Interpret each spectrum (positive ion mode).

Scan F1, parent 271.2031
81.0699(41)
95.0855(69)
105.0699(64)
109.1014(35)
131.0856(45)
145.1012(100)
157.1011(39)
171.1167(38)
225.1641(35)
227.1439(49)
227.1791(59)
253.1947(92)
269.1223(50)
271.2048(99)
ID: Composition C19H27O+; not identified further. RT 192 s.
Assigned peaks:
271.2048: precursor
253.1947: C19H25+
227.1791: C17H23+
227.1439: C16H19O+
225.1641: C17H21+
171.1167: C13H15+
157.1011: C12H13+
145.1012: C11H13+
131.0856: C10H11+
109.1014: C8H13+
105.0699: C8H9+
95.0855: C7H11+
81.0699: C6H9+

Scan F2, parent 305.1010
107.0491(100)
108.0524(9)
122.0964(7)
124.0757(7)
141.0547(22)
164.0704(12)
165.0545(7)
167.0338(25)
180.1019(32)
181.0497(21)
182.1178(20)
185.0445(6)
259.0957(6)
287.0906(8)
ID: C16H17O6+; most likely C16H16O6 as [M+H]+. No structure assigned. RT 216 s.
Possible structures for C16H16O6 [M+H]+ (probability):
COc1cc(O)c(C(=O)C(O)Cc2ccc(O)cc2)c(O)c1, p=0.23
COc1cc(O)cc(O)c1C(=O)C(O)Cc1ccc(O)cc1, p=0.09
none of these, p=0.68
Assigned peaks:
287.0906: C16H15O5+
259.0957: C15H15O4+
185.0445: C8H9O5+
181.0497: C9H9O4+
167.0338: C8H7O4+
165.0545: C9H9O3+
141.0547: C7H9O3+
107.0491: C7H7O+

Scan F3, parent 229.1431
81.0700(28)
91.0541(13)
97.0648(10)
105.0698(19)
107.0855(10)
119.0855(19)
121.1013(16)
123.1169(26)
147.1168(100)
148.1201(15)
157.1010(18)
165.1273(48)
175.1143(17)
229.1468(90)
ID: No confident match or formula. RT 214 s.

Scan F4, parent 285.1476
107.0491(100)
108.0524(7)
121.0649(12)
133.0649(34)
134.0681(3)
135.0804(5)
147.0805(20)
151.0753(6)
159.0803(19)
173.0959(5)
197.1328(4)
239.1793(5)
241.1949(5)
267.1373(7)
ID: Composition C18H21O3+; not identified further. RT 194 s.
Assigned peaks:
267.1373: C18H19O2+
173.0959: C12H13O+
159.0803: C11H11O+
151.0753: C9H11O2+
147.0805: C10H11O+
135.0804: C9H11O+
133.0649: C9H9O+
121.0649: C8H9O+
107.0491: C7H7O+

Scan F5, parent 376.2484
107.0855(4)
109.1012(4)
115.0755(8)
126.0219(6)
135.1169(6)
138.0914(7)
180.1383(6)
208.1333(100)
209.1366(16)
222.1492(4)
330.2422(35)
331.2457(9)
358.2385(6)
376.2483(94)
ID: C22H34NO4+; most likely C22H33NO4 as [M+H]+. No structure assigned. RT 183 s.
Possible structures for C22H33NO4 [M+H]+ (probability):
CC1(C(=O)O)CCCC2(C)C1CCC1(C)C3=C(CCC12)CN(CCO)C3=O (in silico), p=0.12
CC1(C(=O)O)CCCC2(C)C1CCC1(C)C3=C(CCC12)C(=O)N(CCO)C3 (in silico), p=0.03
none of these, p=0.85
Assigned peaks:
376.2483: precursor
358.2385: C22H32NO3+
330.2422: C21H32NO2+
208.1333: C12H18NO2+
180.1383: C11H18NO+
138.0914: C8H12NO+
135.1169: C10H15+
115.0755: C6H11O2+
109.1012: C8H13+
107.0855: C8H11+

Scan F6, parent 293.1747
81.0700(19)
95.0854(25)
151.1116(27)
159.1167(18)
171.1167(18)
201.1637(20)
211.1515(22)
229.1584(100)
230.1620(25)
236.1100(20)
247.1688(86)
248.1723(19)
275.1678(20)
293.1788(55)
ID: No annotation. RT 202 s.

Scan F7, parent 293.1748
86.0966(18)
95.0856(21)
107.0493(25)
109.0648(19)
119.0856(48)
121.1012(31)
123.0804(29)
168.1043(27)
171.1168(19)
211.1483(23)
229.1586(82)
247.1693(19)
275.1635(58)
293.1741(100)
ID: Formula C17H24O4 ([M+H]+), rings plus double bonds: 6. No structure assigned. RT 163 s.
Assigned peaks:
293.1741: precursor
275.1635: C17H23O3+
247.1693: C16H23O2+
229.1586: C16H21O+
211.1483: C16H19+
171.1168: C13H15+
123.0804: C8H11O+
121.1012: C9H13+
119.0856: C9H11+
109.0648: C7H9O+
107.0493: C7H7O+
95.0856: C7H11+

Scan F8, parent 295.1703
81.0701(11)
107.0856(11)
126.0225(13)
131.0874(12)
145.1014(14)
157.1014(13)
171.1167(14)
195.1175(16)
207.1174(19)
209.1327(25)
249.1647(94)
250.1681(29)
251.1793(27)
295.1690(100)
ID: Composition C20H23O2+; not identified further. RT 175 s.
Possible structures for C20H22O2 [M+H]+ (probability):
C=C(C)c1ccc2c(c1)CCC1C3=C(CCC21C)C(=O)OC3, p=0.24
MF-EA-705alpha, C=CC=Cc1cc(C)ccc1C(C)=CC=CC=CCC(=O)O, p=0.04
none of these, p=0.72
Assigned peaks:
295.1690: precursor
251.1793: C19H23+
249.1647: C19H21+
209.1327: C16H17+
207.1174: C16H15+
195.1175: C15H15+
171.1167: C13H15+
157.1014: C12H13+
145.1014: C11H13+
107.0856: C8H11+
81.0701: C6H9+

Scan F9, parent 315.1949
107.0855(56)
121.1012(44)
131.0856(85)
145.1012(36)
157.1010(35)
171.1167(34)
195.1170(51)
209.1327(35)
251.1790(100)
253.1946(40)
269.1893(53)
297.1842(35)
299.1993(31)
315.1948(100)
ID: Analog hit: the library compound | CC1(C(=O)O)CCCC2(C)C1CCC13CC(CCC21)C1(CO)OC31 | [M+H-H2O]+ | delta -2.0157 | -H2. Ion formula C20H27O3+. Treat the relationship as a lead only. RT 183 s.
Assigned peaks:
315.1948: precursor
297.1842: C20H25O2+
269.1893: C19H25O+
253.1946: C19H25+
251.1790: C19H23+
209.1327: C16H17+
195.1170: C15H15+
171.1167: C13H15+
157.1010: C12H13+
145.1012: C11H13+
131.0856: C10H11+
121.1012: C9H13+
107.0855: C8H11+

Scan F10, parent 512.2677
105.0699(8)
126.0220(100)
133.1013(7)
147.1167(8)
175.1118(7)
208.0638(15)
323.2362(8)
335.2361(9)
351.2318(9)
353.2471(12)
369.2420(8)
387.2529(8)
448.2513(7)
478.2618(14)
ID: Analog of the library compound (CC(CCC(=O)NCCS(=O)(=O)O)C1CCC2C3C=CC4CC(=O)CCC4(C)C3CC(O)C12C); mass difference +15.9949, +O. Formula C26H41NO7S, [M+H]+. The scaffold is a hypothesis. RT 204 s.
Assigned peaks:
369.2420: C24H33O3+
353.2471: C24H33O2+
351.2318: C24H31O2+
335.2361: C24H31O+
208.0638: C7H14NO4S+
175.1118: C12H15O+
147.1167: C11H15+
133.1013: C10H13+
126.0220: C2H8NO3S+
105.0699: C8H9+

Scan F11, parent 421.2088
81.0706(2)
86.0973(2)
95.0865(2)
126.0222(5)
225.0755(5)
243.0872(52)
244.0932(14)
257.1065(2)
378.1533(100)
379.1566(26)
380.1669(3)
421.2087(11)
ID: No confident match or formula. RT 185 s.

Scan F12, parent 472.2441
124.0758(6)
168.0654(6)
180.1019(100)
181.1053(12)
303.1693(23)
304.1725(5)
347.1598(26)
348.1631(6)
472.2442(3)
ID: No confident match or formula. RT 197 s.

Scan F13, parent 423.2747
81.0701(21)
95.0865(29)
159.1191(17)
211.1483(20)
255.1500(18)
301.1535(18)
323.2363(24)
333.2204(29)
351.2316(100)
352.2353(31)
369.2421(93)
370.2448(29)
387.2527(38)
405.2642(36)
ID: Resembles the [M+H]+ spectrum of 3-alpha-7-beta-12-keto (CC(CCC(=O)O)C1CCC2C3C(O)CC4CC(O)CCC4(C)C3CC(=O)C12C, m/z 407.2792); the precursor differs by +O. That gives C24H38O6 ([M+H]+). The link is tentative. RT 212 s.
Assigned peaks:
405.2642: C24H37O5+
387.2527: C24H35O4+
369.2421: C24H33O3+
351.2316: C24H31O2+
333.2204: C24H29O+
323.2363: C23H31O+
211.1483: C16H19+
95.0865: C7H11+
81.0701: C6H9+

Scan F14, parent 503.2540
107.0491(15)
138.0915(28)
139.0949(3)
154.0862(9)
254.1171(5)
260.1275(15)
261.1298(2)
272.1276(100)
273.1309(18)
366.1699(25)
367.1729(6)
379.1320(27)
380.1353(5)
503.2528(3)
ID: No confident match or formula. RT 197 s.

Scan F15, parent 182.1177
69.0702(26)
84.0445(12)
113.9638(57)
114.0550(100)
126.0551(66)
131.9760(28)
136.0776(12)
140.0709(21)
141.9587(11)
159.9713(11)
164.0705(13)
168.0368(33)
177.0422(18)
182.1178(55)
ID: C10H16NO2+; most likely C10H15NO2 as [M+H]+. No structure assigned. RT 169 s.
Assigned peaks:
182.1178: precursor
140.0709: C7H10NO2+
126.0551: C6H8NO2+
114.0550: C5H8NO2+
84.0445: C4H6NO+
69.0702: C5H9+

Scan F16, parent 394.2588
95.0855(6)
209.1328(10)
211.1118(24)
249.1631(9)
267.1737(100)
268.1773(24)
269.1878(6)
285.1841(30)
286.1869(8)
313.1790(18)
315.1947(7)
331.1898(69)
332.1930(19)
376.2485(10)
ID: Composition C22H36NO5+; not identified further. Class: Prenol lipids. RT 209 s.
Assigned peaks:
376.2485: C22H34NO4+
331.1898: C20H27O4+
315.1947: C20H27O3+
313.1790: C20H25O3+
285.1841: C19H25O2+
269.1878: C19H25O+
267.1737: C19H23O+
249.1631: C19H21+
211.1118: C15H15O+
209.1328: C16H17+
95.0855: C7H11+

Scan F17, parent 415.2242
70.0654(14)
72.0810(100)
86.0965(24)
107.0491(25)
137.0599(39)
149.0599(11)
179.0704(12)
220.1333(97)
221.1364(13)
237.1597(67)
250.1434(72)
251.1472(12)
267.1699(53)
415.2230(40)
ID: C23H31N2O5+; most likely C23H30N2O5 as [M+H]+. No structure assigned. Class: Phenols. RT 170 s.
Possible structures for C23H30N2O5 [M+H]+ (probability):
COc1cc(CCC(=O)NCCCCNC(=O)CCc2ccc(O)cc2)ccc1O (in silico), p=0.21
none of these, p=0.79
Assigned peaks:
415.2230: precursor
267.1699: C14H23N2O3+
250.1434: C14H20NO3+
237.1597: C13H21N2O2+
220.1333: C13H18NO2+
179.0704: C10H11O3+
149.0599: C9H9O2+
137.0599: C8H9O2+
107.0491: C7H7O+
86.0965: C5H12N+
72.0810: C4H10N+
70.0654: C4H8N+

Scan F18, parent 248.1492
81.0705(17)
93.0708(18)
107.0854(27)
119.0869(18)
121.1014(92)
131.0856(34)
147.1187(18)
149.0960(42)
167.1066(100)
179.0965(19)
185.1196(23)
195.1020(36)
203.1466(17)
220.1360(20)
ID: C11H22NO5+; most likely C11H18O5 as [M+NH4]+. No structure assigned. RT 186 s.
Assigned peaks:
195.1020: C11H15O3+
167.1066: C10H15O2+
149.0960: C10H13O+
131.0856: C10H11+
121.1014: C9H13+
107.0854: C8H11+
93.0708: C7H9+
81.0705: C6H9+

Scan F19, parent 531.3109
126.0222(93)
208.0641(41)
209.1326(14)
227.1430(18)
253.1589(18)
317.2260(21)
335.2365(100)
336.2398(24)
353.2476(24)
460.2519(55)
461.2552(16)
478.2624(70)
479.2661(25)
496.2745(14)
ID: C26H47N2O7S+; most likely C26H43NO7S as [M+NH4]+. No structure assigned. Class: Steroids and steroid derivatives. RT 180 s.
Possible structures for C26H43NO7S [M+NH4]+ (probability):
7-oxo-taurodeoxycholate, CC(CCC(=O)NCCS(=O)(=O)O)C1CCC2C3C(=O)CC4CC(O)CCC4(C)C3CC(O)C12C, p=0.44
none of these, p=0.56
Assigned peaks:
496.2745: C26H42NO6S+
478.2624: C26H40NO5S+
460.2519: C26H38NO4S+
227.1430: C16H19O+
208.0641: C7H14NO4S+
126.0222: C2H8NO3S+

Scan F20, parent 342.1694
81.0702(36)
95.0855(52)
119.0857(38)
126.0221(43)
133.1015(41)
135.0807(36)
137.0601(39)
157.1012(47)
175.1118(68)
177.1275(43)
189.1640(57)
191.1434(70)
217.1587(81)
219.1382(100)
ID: Composition C17H28NO4S+; not identified further. RT 181 s.
Assigned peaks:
219.1382: C14H19O2+
217.1587: C15H21O+
191.1434: C13H19O+
189.1640: C14H21+
177.1275: C12H17O+
175.1118: C12H15O+
157.1012: C12H13+
137.0601: C8H9O2+
135.0807: C9H11O+
133.1015: C10H13+
126.0221: C2H8NO3S+
119.0857: C9H11+
95.0855: C7H11+
81.0702: C6H9+

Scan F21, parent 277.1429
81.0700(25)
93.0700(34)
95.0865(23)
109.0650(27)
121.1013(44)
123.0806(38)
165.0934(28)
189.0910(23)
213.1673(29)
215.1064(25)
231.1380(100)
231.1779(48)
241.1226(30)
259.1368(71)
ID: Composition C16H21O4+; not identified further. RT 220 s.
Possible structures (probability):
CC1=C(C)C(=O)C(CCC2(C)CCC(=O)O2)=C(C)C1=O as [M+H]+, p=0.17
Tocopheronic acid, CC1=C(C)C(=O)C(CCC(C)(O)CCC(=O)O)=C(C)C1=O as [M+H-H2O]+, p=0.11
CC(=CCC1=C(C)C(=O)C(C)=C(C)C1=O)CCC(=O)O as [M+H]+, p=0.09
none of these, p=0.63
Assigned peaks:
241.1226: C16H17O2+
231.1380: C15H19O2+
215.1064: C14H15O2+
189.0910: C12H13O2+
123.0806: C8H11O+
121.1013: C9H13+
109.0650: C7H9O+
95.0865: C7H11+
93.0700: C7H9+
81.0700: C6H9+

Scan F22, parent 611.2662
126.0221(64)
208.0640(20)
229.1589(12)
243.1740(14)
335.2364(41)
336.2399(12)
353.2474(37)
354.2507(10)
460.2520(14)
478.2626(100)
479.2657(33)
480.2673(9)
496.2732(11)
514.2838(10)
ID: C26H47N2O10S2+; most likely C26H43NO10S2 as [M+NH4]+. No structure assigned. Class: Steroids and steroid derivatives. RT 177 s.
Possible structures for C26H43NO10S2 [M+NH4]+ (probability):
Taurocholenate sulfate, CC(C=CC(=O)NCCS(=O)(=O)O)C1CCC2C3C(O)CC4CC(OS(=O)(=O)O)CCC4(C)C3CC(O)C12C, p=0.10
CC(CCC(=O)NCCS(=O)(=O)O)C1CCC2C3C(OS(=O)(=O)O)CC4CC(=O)CCC4(C)C3CC(O)C12C (in silico), p=0.07
CC(CCC(=O)NCCS(=O)(=O)O)C1CCC2C3C(O)CC4CC(=O)CCC4(C)C3CC(OS(=O)(=O)O)C12C (in silico), p=0.04
none of these, p=0.79
Assigned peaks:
514.2838: C26H44NO7S+
496.2732: C23H46NO6S2+
243.1740: C17H23O+
229.1589: C16H21O+
208.0640: C7H14NO4S+
126.0221: C2H8NO3S+

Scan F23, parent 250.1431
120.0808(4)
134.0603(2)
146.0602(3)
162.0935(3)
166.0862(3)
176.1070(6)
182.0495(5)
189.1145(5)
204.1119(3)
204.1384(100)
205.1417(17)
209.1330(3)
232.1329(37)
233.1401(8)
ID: Composition C14H20NO3+; not identified further. RT 219 s.
Assigned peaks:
232.1329: C14H18NO2+
204.1384: C13H18NO+
176.1070: C11H14NO+

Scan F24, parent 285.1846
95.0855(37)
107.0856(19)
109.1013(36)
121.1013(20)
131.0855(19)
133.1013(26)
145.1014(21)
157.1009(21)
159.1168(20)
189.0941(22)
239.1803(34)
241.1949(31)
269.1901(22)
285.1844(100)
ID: Composition C19H25O2+; not identified further. RT 210 s.
Assigned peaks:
285.1844: precursor
241.1949: C18H25+
239.1803: C18H23+
159.1168: C12H15+
157.1009: C12H13+
145.1014: C11H13+
133.1013: C10H13+
131.0855: C10H11+
121.1013: C9H13+
109.1013: C8H13+
107.0856: C8H11+
95.0855: C7H11+

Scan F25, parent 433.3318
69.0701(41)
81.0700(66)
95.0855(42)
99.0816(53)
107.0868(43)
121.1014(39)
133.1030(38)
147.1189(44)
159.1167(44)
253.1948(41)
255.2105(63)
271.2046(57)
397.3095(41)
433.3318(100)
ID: Level 3: related to the [M+H]+ ion of 24-oxocholesterol (LMST01010133), CC(C)C(=O)CCC(C)C1CCC2C3CC=C4CC(O)CCC4(C)C3CCC12C, with +O2 (+31.9898 Da). So [M+H]+ of C27H44O4. Treat the relationship as a lead only. RT 216 s.
Assigned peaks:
433.3318: precursor
397.3095: C27H41O2+
271.2046: C19H27O+
255.2105: C19H27+
159.1167: C12H15+
121.1014: C9H13+
107.0868: C8H11+
95.0855: C7H11+
81.0700: C6H9+
69.0701: C5H9+

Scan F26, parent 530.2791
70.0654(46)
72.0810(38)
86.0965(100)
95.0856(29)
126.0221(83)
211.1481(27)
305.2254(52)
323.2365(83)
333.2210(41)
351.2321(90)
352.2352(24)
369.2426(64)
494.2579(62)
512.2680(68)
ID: C26H44NO8S+; most likely C26H43NO8S as [M+H]+. No structure assigned. Class: Steroids and steroid derivatives. RT 162 s.
Possible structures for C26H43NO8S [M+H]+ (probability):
CC(C=CC(=O)NCCS(=O)(=O)O)C1CCC2C3C(O)C(O)C4CC(O)CCC4(C)C3CC(O)C12C, p=0.16
CC(CCC(=O)NCCS(=O)(=O)O)C1CCC2C3C(O)CC4CC(O)CCC4(C)C3C(O)C(=O)C12C (in silico), p=0.05
none of these, p=0.79
Assigned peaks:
512.2680: C26H42NO7S+
494.2579: C26H40NO6S+
369.2426: C24H33O3+
351.2321: C24H31O2+
333.2210: C24H29O+
323.2365: C23H31O+
305.2254: C23H29+
211.1481: C16H19+
126.0221: C2H8NO3S+
95.0856: C7H11+
86.0965: C5H12N+
72.0810: C4H10N+
70.0654: C4H8N+

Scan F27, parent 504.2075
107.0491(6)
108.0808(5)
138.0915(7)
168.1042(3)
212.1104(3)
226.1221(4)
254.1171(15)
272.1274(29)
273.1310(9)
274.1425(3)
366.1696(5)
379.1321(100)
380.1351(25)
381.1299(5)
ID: Unassigned. RT 191 s.

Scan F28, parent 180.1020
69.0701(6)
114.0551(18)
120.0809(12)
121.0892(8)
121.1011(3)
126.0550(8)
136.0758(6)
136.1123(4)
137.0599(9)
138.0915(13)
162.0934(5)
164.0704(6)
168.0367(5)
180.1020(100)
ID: Composition C10H14NO2+; not identified further. RT 171 s.
Assigned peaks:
180.1020: precursor
164.0704: C9H10NO2+
138.0915: C8H12NO+
137.0599: C8H9O2+
136.1123: C9H14N+
136.0758: C8H10NO+
126.0550: C6H8NO2+
121.1011: C9H13+
120.0809: C8H10N+
114.0551: C5H8NO2+
69.0701: C5H9+

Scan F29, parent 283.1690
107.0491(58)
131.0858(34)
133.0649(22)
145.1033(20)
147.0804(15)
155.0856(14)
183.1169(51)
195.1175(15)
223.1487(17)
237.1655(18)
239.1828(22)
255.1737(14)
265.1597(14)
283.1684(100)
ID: Composition C19H23O2+; not identified further. RT 198 s.
Assigned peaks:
283.1684: precursor
265.1597: C19H21O+
255.1737: C18H23O+
237.1655: C18H21+
223.1487: C17H19+
195.1175: C15H15+
183.1169: C14H15+
155.0856: C12H11+
147.0804: C10H11O+
133.0649: C9H9O+
131.0858: C10H11+
107.0491: C7H7O+

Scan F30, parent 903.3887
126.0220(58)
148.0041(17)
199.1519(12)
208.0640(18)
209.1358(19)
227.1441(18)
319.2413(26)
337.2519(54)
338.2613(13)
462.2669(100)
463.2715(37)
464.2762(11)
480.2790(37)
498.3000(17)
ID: Not annotated. RT 203 s.

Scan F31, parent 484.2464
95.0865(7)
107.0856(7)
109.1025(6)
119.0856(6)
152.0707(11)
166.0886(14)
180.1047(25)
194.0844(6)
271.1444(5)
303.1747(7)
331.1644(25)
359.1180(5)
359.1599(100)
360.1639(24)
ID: Composition C26H34N3O6+; not identified further. Class: Tetrapyrroles and derivatives. Possibly formed in the source. RT 221 s.
Assigned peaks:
359.1599: C19H23N2O5+
331.1644: C18H23N2O4+
303.1747: C22H23O+
271.1444: C16H19N2O2+
152.0707: C8H10NO2+
119.0856: C9H11+
107.0856: C8H11+
95.0865: C7H11+

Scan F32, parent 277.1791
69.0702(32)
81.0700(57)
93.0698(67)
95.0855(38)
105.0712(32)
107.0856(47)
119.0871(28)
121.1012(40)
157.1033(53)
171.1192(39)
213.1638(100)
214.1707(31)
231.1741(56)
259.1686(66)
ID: Not annotated. RT 209 s.

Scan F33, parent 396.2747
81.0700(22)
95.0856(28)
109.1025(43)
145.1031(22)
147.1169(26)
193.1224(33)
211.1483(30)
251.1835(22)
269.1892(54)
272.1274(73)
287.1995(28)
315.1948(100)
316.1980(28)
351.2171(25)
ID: Composition C22H38NO5+; not identified further. RT 217 s.
Assigned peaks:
351.2171: C20H31O5+
315.1948: C20H27O3+
287.1995: C19H27O2+
269.1892: C19H25O+
251.1835: C12H27O5+
211.1483: C16H19+
193.1224: C12H17O2+
147.1169: C11H15+
109.1025: C8H13+
95.0856: C7H11+
81.0700: C6H9+

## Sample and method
Sample origin: Mus musculus
Instrument: Q-Exactive
Preparation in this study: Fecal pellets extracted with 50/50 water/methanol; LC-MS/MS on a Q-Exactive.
Sample: material: feces; latitude and longitude as deposited: 32.84 N, 117.26 W; dose: 8 weeks; time: collection 7; genotype: LDLR knockout; extract: 50/50 water/methanol; cage: 2; treatment: intermittent hypoxia (IHH); setting: In chamber; medium: high-fat diet
Study: Mouse Fecal Metabolites
Keywords: Mouse, Fecal, Feces
